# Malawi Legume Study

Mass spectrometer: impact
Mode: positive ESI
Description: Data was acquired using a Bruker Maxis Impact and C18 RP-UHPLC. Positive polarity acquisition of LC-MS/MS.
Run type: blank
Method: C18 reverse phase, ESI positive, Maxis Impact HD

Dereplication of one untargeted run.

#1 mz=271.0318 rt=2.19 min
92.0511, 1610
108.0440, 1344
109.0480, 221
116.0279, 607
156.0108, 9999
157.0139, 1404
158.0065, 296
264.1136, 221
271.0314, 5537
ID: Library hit: sulfamethizole; C9H10N4O2S2; [M+H]+; Nc1ccc(S(=O)(=O)Nc2nnc(C)s2)cc1. Compound class: Benzene and substituted derivatives.
Fragment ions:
- 108.0440: C6H6NO+
- 116.0279: C3H6N3S+
- 156.0108: C6H6NO2S+ (*S(=O)(=O)c1ccc(N)cc1)
- 271.0314: C9H11N4O2S2+ precursor

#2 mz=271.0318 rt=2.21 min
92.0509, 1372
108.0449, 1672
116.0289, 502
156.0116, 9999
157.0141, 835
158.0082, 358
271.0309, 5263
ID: C9H10N4O2S2, seen as [M+H]+. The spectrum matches sulfamethizole, Cc1nnc(NS(=O)(=O)c2ccc(N)cc2)s1 (MSI level 2). Belongs to Benzenoids > Benzene and substituted derivatives.
Fragment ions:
- 108.0449: C6H6NO+
- 156.0116: C6H6NO2S+ (*S(=O)(=O)c1ccc(N)cc1)
- 158.0082: C6H8NS2+
- 271.0309: C9H11N4O2S2+ precursor

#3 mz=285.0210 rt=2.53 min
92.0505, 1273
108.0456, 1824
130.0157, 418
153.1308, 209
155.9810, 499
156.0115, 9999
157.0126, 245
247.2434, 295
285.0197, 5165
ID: Sulfachloropyridazine, C10H9ClN4O2S, [M+H]+, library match (level 2). SMILES Nc1ccc(S(=O)(=O)Nc2ccc(Cl)nn2)cc1 Alternative with the same formula: Sulfaclozine (Nc1ccc(S(=O)(=O)Nc2cncc(Cl)n2)cc1). (Benzenoids / Benzene and substituted derivatives).
Fragment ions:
- 92.0505: C6H6N+
- 108.0456: C6H6NO+
- 130.0157: C4H5ClN3+
- 156.0115: C6H6NO2S+
- 285.0197: C10H10ClN4O2S+ precursor

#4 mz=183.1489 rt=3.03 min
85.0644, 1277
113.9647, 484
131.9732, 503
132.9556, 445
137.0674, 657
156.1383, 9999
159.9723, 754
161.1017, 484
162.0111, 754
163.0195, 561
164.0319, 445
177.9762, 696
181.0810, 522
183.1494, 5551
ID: Likely formula C10H18N2O ([M+H]+, ion C10H19N2O+). (p = 0.93).
Fragment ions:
- 85.0644: C5H9O+ loss of C5H10N2
- 156.1383: C9H18NO+ loss of HCN
- 183.1494: C10H19N2O+ precursor

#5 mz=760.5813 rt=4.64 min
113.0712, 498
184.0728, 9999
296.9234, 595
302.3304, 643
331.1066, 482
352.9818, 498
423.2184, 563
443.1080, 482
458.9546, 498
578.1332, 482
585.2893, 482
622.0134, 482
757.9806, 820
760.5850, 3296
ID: Fragments are those of a phosphatidylcholine. Mass fits PC 34:1, C42H82NO8P, as [M+H]+.
Fragment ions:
- 184.0728: C5H15NO4P+
- 760.5850: C42H83NO8P+ precursor

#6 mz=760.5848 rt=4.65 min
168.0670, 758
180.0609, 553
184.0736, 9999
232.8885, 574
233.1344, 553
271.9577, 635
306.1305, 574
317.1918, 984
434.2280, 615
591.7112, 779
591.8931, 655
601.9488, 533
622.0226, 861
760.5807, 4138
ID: Lipid: PC 34:1 (C42H82NO8P, [M+H]+).
Fragment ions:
- 184.0736: C5H15NO4P+
- 233.1344: C18H17+
- 306.1305: C9H25NO8P+
- 317.1918: C23H25O+
- 434.2280: C20H37NO7P+
- 760.5807: C42H83NO8P+ precursor

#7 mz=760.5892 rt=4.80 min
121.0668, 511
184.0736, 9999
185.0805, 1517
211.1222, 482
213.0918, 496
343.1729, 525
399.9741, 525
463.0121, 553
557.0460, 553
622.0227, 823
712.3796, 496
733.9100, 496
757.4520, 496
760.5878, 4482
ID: Fragments are those of a phosphatidylcholine. Mass fits PC 34:1, C42H82NO8P, as [M+H]+.
Fragment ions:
- 184.0736: C5H15NO4P+
- 185.0805: C9H13O4+
- 213.0918: C14H13O2+
- 760.5878: C42H83NO8P+ precursor

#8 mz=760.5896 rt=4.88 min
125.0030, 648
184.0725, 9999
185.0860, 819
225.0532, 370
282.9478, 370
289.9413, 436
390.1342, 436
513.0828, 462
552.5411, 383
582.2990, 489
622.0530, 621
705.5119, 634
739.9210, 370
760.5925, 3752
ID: [M+H]+ of PC 34:1, C42H82NO8P (rule-based lipid annotation).
Fragment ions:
- 184.0725: C5H15NO4P+

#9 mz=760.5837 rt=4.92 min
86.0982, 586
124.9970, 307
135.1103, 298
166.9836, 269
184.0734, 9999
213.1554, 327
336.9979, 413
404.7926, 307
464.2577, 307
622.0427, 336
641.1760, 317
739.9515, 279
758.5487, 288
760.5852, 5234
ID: Lipid: PC 34:1 (C42H82NO8P, [M+H]+).
Fragment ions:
- 184.0734: C5H15NO4P+
- 760.5852: C42H83NO8P+ precursor

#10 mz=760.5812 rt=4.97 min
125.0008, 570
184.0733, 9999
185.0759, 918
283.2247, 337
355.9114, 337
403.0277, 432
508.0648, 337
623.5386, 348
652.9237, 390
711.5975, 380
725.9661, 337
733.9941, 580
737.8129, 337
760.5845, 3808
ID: phosphatidylcholine; PC 34:1; C42H82NO8P; [M+H]+.
Fragment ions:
- 125.0008: C2H6O4P+
- 184.0733: C5H15NO4P+
- 760.5845: C42H83NO8P+ precursor

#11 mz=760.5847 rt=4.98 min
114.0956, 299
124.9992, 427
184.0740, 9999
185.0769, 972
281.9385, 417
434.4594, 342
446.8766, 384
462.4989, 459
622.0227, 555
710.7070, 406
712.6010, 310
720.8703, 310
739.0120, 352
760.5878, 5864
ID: Fragments are those of a phosphatidylcholine. Mass fits PC 34:1, C42H82NO8P, as [M+H]+.
Fragment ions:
- 124.9992: C2H6O4P+
- 184.0740: C5H15NO4P+
- 760.5878: C42H83NO8P+ precursor

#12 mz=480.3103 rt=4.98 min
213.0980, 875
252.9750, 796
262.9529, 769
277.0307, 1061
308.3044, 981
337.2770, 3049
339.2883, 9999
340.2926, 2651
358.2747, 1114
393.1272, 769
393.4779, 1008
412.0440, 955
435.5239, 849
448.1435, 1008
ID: lysophosphatidylethanolamine; LPE 18:1; C23H46NO7P; [M+H]+.
Fragment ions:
- 339.2883: C21H39O3+

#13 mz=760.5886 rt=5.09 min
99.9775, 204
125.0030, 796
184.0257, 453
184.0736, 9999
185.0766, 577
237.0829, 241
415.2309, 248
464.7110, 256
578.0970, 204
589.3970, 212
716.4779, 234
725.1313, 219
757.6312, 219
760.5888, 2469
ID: Fragments are those of a phosphatidylcholine. Mass fits PC 34:1, C42H82NO8P, as [M+H]+.
Fragment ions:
- 184.0736: C5H15NO4P+
- 760.5888: C42H83NO8P+ precursor

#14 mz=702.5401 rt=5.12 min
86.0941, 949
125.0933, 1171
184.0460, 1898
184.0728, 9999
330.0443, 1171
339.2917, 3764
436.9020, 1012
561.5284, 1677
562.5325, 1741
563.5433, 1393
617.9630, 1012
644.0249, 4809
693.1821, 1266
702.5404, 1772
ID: Formula only (level 4): ion C39H77NO7P+; adduct uncertain.
Fragment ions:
- 184.0728: C5H15NO4P+
- 561.5284: C37H69O3+
- 562.5325: C33H73NO3P+
- 563.5433: C37H71O3+
- 702.5404: C39H77NO7P+ precursor

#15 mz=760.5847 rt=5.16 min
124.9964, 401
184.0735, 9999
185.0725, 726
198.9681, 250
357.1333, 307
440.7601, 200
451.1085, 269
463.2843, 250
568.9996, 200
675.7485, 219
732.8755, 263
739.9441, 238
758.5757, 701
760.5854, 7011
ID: Lipid: PC 34:1 (C42H82NO8P, [M+H]+).
Fragment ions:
- 184.0735: C5H15NO4P+
- 760.5854: C42H83NO8P+ precursor

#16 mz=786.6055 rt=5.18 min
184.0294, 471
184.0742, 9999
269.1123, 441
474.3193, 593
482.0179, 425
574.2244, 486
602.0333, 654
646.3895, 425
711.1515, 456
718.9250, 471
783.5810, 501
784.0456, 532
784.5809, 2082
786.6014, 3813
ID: Composition C44H85NO8P+; not identified further. Class: Glycerophospholipids. (p = 0.94).
Fragment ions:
- 184.0742: C5H15NO4P+
- 474.3193: C21H49NO8P+
- 786.6014: C44H85NO8P+ precursor

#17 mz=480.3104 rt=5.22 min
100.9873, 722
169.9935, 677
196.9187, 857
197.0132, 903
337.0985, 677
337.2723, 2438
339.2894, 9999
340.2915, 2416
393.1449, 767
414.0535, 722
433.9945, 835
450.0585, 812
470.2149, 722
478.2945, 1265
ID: [M+H]+ of LPE 18:1, C23H46NO7P (rule-based lipid annotation). Double-bond position and branching are not determined.
Fragment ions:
- 100.9873: C3HO4+
- 337.2723: C21H37O3+
- 339.2894: C21H39O3+

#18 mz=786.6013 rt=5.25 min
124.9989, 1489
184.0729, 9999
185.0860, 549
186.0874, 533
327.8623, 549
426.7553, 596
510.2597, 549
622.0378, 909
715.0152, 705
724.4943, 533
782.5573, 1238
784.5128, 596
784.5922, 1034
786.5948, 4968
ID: [M+H]+ of PC 36:2, C44H84NO8P (rule-based lipid annotation).
Fragment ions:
- 124.9989: C2H6O4P+
- 184.0729: C5H15NO4P+
- 786.5948: C44H85NO8P+ precursor

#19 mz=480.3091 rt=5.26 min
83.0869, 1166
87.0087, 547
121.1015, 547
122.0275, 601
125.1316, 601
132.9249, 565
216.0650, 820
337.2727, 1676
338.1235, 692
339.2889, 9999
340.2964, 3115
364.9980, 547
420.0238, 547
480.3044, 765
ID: Level 3: LPE 18:1 | C23H46NO7P | [M+H]+.
Fragment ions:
- 87.0087: C3H3O3+
- 121.1015: C9H13+
- 125.1316: C9H17+
- 337.2727: C21H37O3+
- 339.2889: C21H39O3+
- 480.3044: C23H47NO7P+ precursor

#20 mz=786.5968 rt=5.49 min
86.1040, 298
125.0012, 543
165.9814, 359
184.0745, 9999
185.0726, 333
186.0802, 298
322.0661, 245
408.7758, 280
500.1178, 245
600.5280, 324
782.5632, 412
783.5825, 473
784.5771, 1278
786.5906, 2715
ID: Fragments are those of a phosphatidylcholine. Mass fits PC 36:2, C44H84NO8P, as [M+H]+. Sum composition; the individual chains are not resolved.
